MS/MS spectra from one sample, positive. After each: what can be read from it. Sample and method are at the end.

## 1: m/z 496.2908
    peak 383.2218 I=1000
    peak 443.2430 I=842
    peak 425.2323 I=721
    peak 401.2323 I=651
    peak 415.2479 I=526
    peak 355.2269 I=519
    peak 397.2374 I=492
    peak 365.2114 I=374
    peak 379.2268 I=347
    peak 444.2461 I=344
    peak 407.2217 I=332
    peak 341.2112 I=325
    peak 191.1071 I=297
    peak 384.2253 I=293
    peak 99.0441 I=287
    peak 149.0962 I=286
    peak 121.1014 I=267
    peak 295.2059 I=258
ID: Likely formula C26H38O8 ([M+NH4]+, ion C26H42NO8+). (p = 0.98). RT 3.1 min.
Fragment ions: 99.0441 C5H7O2+ | 121.1014 C9H13+ | 149.0962 C10H13O+ | 191.1071 C12H15O2+ | 355.2269 C23H31O3+ | 365.2114 C24H29O3+ | 379.2268 C25H31O3+ | 383.2218 C24H31O4+ | 397.2374 C25H33O4+ | 401.2323 C24H33O5+ | 407.2217 C26H31O4+ | 415.2479 C25H35O5+ | 425.2323 C26H33O5+ | 443.2430 C26H35O6+
Chance of each structure for C26H38O8 [M+NH4]+: 0.11 C=C1CC2C(C)(CCC(=O)O)C(C(C)(C)O)CCC2(C)C2C(=O)OC(C)(C(=O)OC)C(=O)C12C | 0.06 C=C1CC2C(C)(CCC(=O)O)C(C(C)(C)O)CCC2(C)C2(C(=O)OC)C(=O)C(C)(O)C(=O)C12C | 0.83 none of these

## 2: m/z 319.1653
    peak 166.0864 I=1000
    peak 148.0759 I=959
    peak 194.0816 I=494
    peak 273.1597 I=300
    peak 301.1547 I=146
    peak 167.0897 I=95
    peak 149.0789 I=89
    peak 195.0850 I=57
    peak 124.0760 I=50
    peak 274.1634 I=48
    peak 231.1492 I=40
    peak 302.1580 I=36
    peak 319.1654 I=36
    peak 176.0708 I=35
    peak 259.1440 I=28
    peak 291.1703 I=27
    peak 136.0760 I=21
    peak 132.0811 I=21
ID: Likely formula C17H22N2O4 ([M+H]+, ion C17H23N2O4+). (p = 0.96). RT 3.2 min.
Fragment ions: 124.0760 C7H10NO+ | 148.0759 C9H10NO+ | 166.0864 C9H12NO2+ | 194.0816 C10H12NO3+ | 273.1597 C16H21N2O2+ | 301.1547 C17H21N2O3+ | 319.1654 C17H23N2O4+ (precursor)

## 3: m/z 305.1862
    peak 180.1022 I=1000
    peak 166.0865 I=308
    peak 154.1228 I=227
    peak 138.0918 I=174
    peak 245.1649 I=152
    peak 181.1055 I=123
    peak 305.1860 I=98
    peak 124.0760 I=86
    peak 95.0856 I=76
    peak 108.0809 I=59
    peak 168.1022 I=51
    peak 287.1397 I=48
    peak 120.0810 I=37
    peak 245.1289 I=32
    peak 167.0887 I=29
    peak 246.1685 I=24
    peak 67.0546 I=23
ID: The ion is C17H25N2O3+. (p = 0.98). RT 3.1 min.
Fragment ions: 95.0856 C7H11+ | 108.0809 C7H10N+ | 124.0760 C7H10NO+ | 138.0918 C8H12NO+ | 154.1228 C9H16NO+ | 166.0865 C9H12NO2+ | 168.1022 C9H14NO2+ | 180.1022 C10H14NO2+ | 245.1649 C15H21N2O+ | 305.1860 C17H25N2O3+ (precursor)

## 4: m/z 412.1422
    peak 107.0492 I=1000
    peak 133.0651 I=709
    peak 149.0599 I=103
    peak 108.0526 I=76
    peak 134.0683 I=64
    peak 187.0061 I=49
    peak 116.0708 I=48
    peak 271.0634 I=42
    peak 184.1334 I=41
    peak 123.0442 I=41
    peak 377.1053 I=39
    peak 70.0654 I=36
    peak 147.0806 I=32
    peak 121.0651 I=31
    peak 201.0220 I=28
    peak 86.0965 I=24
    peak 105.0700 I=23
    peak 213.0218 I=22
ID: Level 3: related to the [M+NH4]+ ion of Platyphyllonol, O=C(CCc1ccc(O)cc1)CC(O)CCc1ccc(O)cc1, with +O3S (+79.9568 Da). Likely C19H22O7S, observed as [M+NH4]+. The scaffold is a hypothesis. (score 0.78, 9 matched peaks). RT 3.2 min.
Fragment ions: 105.0700 C8H9+ | 107.0492 C7H7O+ | 121.0651 C8H9O+ | 133.0651 C9H9O+ | 147.0806 C10H11O+ | 149.0599 C9H9O2+ | 187.0061 C7H7O4S+ | 201.0220 C8H9O4S+ | 213.0218 C9H9O4S+ | 271.0634 C12H15O5S+ | 377.1053 C19H21O6S+

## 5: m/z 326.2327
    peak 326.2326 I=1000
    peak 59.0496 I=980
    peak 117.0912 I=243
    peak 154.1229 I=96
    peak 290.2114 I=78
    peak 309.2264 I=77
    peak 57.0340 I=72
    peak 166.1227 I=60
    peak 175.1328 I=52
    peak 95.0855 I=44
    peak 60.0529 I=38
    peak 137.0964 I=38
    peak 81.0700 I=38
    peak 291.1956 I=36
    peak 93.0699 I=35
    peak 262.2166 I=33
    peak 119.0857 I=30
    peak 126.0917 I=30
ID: The ion is C18H32NO4+. (p = 0.99). RT 3.1 min.
Fragment ions: 57.0340 C3H5O+ | 59.0496 C3H7O+ | 95.0855 C7H11+ | 117.0912 C6H13O2+ | 154.1229 C9H16NO+ | 166.1227 C10H16NO+ | 175.1328 C9H19O3+ | 290.2114 C18H28NO2+ | 326.2326 C18H32NO4+ (precursor)
